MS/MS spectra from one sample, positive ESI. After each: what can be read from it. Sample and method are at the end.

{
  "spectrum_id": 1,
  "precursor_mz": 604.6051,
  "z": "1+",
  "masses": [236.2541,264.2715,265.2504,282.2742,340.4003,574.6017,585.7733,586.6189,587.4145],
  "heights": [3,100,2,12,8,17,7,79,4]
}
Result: Lipid: Cer 18:1;O2/22:0 (C40H79NO3, [M+H-H2O]+). RT = 1425 s

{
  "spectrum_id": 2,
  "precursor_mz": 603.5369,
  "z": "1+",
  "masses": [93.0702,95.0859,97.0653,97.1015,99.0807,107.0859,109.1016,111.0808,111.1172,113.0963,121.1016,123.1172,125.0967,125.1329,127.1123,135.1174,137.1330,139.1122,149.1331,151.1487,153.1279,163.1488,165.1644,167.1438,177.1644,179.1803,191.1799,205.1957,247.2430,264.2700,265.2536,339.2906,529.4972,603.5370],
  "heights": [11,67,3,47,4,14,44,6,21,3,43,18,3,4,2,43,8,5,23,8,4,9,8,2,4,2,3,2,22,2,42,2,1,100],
  "ann": ["C7H9+","C7H11+","C6H9O+","C7H13+","C6H11O+","C8H11+","C8H13+","C7H11O+","C8H15+","C7H13O+","C9H13+","C9H15+","C8H13O+","C9H17+","","C10H15+","C10H17+","C9H15O+","C11H17+","C11H19+","C10H17O+","C12H19+","C12H21+","","C13H21+","","C14H23+","","C18H31+","","C18H33O+","","","C39H71O4+ (precursor)"]
}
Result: The ion is C39H71O4+. Estimated probability 1.00. RT = 1411 s

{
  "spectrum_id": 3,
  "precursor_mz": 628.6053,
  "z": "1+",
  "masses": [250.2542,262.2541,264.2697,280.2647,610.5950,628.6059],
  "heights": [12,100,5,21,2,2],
  "ann": ["C17H32N+","C18H32N+","C18H34N+","C18H34NO+","","C42H78NO2+ (precursor)"]
}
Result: The ion is C42H78NO2+. Estimated probability 1.00. RT = 1428 s

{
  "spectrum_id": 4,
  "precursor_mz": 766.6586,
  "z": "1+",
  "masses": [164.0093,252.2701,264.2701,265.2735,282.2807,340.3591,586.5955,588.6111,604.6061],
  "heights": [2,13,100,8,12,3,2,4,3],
  "ann": ["","C17H34N+","C18H34N+","","C18H36NO+","","","C40H78NO+",""]
}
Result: Likely formula C46H89NO8 ([M+H-H2O]+, ion C46H88NO7+). Estimated probability 0.99. RT = 1421 s

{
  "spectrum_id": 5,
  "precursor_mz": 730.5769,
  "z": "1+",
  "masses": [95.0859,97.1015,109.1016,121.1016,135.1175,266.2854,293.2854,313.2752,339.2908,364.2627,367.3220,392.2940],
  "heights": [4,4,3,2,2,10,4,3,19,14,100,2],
  "ann": ["","","","","","C18H36N+","","","C21H39O3+","C18H39NO4P+","C23H43O3+",""]
}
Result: The ion is C41H81NO7P+. Estimated probability 0.99. RT = 1381 s

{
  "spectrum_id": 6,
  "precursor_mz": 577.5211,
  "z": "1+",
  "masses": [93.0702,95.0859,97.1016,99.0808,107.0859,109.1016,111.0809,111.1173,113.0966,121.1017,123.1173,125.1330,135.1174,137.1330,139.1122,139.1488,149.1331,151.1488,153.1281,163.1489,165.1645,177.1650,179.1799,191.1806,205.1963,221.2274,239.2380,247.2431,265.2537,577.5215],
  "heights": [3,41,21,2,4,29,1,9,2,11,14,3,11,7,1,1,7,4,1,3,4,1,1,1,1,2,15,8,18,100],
  "ann": ["C7H9+","C7H11+","C7H13+","C6H11O+","C8H11+","C8H13+","","C8H15+","","C9H13+","C9H15+","C9H17+","C10H15+","C10H17+","","","C11H17+","C11H19+","","C12H19+","C12H21+","","","","","C16H29+","C16H31O+","C18H31+","C18H33O+","C37H69O4+ (precursor)"]
}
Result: The ion is C37H69O4+. Estimated probability 1.00. RT = 1403 s

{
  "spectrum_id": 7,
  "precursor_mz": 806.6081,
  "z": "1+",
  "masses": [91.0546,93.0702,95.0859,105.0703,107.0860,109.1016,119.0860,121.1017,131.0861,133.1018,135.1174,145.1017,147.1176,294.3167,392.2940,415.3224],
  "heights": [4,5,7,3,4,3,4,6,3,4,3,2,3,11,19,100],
  "ann": ["","C7H9+","C7H11+","","C8H11+","","C9H11+","C9H13+","","C10H13+","","","","C20H40N+","C20H43NO4P+","C27H43O3+"]
}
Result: The ion is C47H85NO7P+. Estimated probability 0.99. RT = 1381 s

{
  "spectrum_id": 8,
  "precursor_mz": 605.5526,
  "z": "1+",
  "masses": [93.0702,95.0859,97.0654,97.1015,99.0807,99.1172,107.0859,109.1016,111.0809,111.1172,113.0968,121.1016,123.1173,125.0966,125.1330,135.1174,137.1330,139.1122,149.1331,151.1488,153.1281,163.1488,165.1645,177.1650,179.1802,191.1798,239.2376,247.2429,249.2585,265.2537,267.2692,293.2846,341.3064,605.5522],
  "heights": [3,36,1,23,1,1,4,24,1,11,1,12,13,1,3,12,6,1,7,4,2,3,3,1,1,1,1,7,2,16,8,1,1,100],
  "ann": ["C7H9+","C7H11+","","C7H13+","C6H11O+","","C8H11+","C8H13+","","C8H15+","","C9H13+","C9H15+","","C9H17+","C10H15+","C10H17+","","C11H17+","C11H19+","C10H17O+","C12H19+","C12H21+","","","","","C18H31+","C18H33+","C18H33O+","C18H35O+","","","C39H73O4+ (precursor)"]
}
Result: Likely formula C39H74O5 ([M+H-H2O]+, ion C39H73O4+). Estimated probability 0.95. RT = 1466 s

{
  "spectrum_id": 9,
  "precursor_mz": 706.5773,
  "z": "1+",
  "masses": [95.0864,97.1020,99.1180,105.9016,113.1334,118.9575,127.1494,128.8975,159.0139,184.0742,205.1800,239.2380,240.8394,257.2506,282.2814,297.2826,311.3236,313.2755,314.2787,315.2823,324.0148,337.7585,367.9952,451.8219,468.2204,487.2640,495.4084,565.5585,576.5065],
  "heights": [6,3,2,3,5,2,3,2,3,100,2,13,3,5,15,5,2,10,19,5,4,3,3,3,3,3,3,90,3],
  "ann": ["C7H11+","","","","C8H17+","","","","","C5H15NO4P+","","C16H31O+","","","C18H36NO+","","","C19H37O3+","","","","","","","","","","C37H73O3+",""]
}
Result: The ion is C39H81NO7P+. Estimated probability 1.00. RT = 1393 s

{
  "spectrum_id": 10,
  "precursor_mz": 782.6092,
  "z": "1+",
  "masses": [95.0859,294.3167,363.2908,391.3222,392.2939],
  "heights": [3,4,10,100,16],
  "ann": ["","C20H40N+","C23H39O3+","C25H43O3+","C20H43NO4P+"]
}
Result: The ion is C45H85NO7P+. Class: Glycerophospholipids. Estimated probability 0.99. RT = 1423 s

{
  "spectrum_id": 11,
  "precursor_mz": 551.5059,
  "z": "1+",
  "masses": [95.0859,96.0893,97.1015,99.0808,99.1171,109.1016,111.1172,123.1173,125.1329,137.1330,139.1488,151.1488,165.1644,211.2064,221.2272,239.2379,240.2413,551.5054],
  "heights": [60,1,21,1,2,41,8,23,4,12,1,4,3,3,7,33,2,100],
  "ann": ["C7H11+","","C7H13+","","","C8H13+","C8H15+","C9H15+","C9H17+","C10H17+","","C11H19+","C12H21+","C14H27O+","C16H29+","C16H31O+","","C35H67O4+ (precursor)"]
}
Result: The ion is C35H67O4+. Estimated probability 1.00. RT = 1400 s

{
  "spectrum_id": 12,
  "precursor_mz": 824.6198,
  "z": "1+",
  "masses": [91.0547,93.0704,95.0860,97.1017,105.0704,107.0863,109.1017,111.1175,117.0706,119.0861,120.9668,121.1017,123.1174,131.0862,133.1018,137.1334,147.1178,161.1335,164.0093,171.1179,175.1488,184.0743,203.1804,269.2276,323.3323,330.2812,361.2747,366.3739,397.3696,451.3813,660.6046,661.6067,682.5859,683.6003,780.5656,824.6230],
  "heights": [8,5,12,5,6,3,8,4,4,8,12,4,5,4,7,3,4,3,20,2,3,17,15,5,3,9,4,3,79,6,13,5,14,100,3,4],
  "ann": ["C7H7+","C7H9+","C7H11+","C7H13+","C8H9+","","C8H13+","","","C9H11+","","","C9H15+","","C10H13+","","","","","","","C5H15NO4P+","C15H23+","C20H29+","","C22H36NO+","C23H37O3+","","C25H49O3+","C28H51O4+","","","","C45H79O4+","","C47H87NO8P+ (precursor)"]
}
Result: The ion is C47H87NO8P+. Estimated probability 1.00. RT = 1422 s

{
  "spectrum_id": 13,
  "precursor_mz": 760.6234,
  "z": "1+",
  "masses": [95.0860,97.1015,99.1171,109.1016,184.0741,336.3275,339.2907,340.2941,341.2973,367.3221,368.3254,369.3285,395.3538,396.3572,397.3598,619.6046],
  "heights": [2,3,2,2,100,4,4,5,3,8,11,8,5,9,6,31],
  "ann": ["","","","","C5H15NO4P+","","","","","C23H43O3+","","","C25H47O3+","","","C41H79O3+"]
}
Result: The ion is C43H87NO7P+. Estimated probability 0.98. RT = 1454 s

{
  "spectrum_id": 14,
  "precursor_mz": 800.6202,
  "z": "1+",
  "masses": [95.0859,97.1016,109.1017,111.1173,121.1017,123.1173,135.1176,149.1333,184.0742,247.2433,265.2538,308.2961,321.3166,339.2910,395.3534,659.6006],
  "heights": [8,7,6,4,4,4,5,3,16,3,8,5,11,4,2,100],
  "ann": ["C7H11+","C7H13+","C8H13+","C8H15+","C9H13+","C9H15+","C10H15+","","C5H15NO4P+","","C18H33O+","C20H38NO+","C22H41O+","","","C43H79O4+"]
}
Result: The ion is C45H87NO8P+. Class: Glycerophospholipids. Estimated probability 1.00. RT = 1414 s

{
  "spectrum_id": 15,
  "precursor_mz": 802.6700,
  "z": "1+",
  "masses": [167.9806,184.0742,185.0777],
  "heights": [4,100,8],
  "ann": ["","C5H15NO4P+",""]
}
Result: Level 3: PC O-38:1 | C46H92NO7P | [M+H]+. Sum composition; the individual chains are not resolved. RT = 1445 s

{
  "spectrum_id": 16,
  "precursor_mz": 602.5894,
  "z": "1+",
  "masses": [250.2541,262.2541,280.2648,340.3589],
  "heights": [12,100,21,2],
  "ann": ["C17H32N+","C18H32N+","C18H34NO+",""]
}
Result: The ion is C40H76NO2+. Class: Fatty Acyls. Estimated probability 1.00. RT = 1432 s

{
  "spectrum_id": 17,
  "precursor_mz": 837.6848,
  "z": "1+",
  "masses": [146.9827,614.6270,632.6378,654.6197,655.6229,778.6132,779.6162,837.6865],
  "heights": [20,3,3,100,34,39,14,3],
  "ann": ["C2H5NaO4P+","","","","","C44H86NNaO6P+ loss of C3H9N","","C47H95N2NaO6P+ (precursor)"]
}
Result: Likely formula C47H95N2O6P ([M+Na]+, ion C47H95N2NaO6P+). Estimated probability 0.99. RT = 1464 s

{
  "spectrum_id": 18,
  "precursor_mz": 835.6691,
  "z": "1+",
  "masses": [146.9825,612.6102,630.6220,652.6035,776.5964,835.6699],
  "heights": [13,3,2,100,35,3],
  "ann": ["C2H5NaO4P+","","","","C44H84NNaO6P+ loss of C3H9N","C47H93N2NaO6P+ (precursor)"]
}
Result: [M+Na]+ of SM 42:2;O2, C47H93N2O6P. Estimated probability 0.95. RT = 1410 s

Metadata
Sample origin: Homo sapiens
Acquired on: LTQ Orbitrap Velos
Sample: time: 48 h; material: cells; treatment: viral protein orf7a plasmid; strain: HEK293T
Study: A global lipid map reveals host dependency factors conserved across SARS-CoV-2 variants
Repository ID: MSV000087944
